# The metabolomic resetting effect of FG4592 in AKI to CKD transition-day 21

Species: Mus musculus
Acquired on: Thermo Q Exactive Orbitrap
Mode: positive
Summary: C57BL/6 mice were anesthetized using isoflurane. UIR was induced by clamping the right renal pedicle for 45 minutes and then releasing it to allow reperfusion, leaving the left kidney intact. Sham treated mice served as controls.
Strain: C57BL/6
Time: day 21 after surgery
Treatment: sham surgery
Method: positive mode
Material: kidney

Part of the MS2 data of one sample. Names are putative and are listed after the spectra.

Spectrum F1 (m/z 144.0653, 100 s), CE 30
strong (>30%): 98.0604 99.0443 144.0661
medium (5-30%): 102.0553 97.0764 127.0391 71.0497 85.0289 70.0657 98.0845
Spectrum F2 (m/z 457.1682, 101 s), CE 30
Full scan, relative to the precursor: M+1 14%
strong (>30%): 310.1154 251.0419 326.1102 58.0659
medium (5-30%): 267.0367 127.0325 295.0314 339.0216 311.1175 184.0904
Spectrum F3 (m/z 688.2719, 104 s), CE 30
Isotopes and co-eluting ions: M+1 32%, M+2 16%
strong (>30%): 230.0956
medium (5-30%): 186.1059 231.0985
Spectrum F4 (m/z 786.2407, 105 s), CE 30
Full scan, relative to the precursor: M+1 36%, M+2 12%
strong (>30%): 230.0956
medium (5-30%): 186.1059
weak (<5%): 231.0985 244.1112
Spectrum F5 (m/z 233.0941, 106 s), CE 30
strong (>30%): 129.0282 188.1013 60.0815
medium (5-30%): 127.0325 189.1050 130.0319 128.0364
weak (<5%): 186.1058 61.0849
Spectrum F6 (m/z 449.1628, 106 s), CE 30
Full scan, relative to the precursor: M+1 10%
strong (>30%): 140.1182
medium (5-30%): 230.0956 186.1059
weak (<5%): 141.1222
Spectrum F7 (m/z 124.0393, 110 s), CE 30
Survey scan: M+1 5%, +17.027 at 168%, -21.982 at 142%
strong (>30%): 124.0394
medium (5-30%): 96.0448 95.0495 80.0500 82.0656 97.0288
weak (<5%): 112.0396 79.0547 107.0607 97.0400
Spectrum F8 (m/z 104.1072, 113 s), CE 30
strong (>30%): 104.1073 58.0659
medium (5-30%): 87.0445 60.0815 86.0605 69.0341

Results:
F1 (144.0653): The ion is C6H10NO3+. Confidence 0.98.
Structure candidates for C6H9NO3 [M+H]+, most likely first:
- NC(=O)CC=CCC(=O)O (in silico) (9%)
- O=C1CCCC(C(=O)O)N1 (4%)
- other (87%)
Annotated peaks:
- 144.0661 precursor
- 127.0391 C6H7O3+
- 102.0553 C4H8NO2+
- 99.0443 C5H7O2+
- 98.0604 C5H8NO+
- 85.0289 C4H5O2+
- 71.0497 C4H7O+
- 70.0657 C4H8N+
F2 (457.1682): Unknown.
F3 (688.2719): Unassigned.
F4 (786.2407): No annotation.
F5 (233.0941): Not annotated.
F6 (449.1628): Unknown.
F7 (124.0393): The ion is C6H6NO2+.
Structure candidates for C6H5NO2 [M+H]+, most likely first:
- nicotinic acid, O=C(O)c1cccnc1 (30%)
- other (70%)
Annotated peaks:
- 124.0394 precursor
- 97.0288 C5H5O2+
- 96.0448 C5H6NO+
- 80.0500 C5H6N+
F8 (104.1072): The ion is C5H14NO+. Likely class: Organonitrogen compounds. Confidence 1.00.
Annotated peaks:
- 104.1073 precursor
- 60.0815 C3H10N+
- 58.0659 C3H8N+
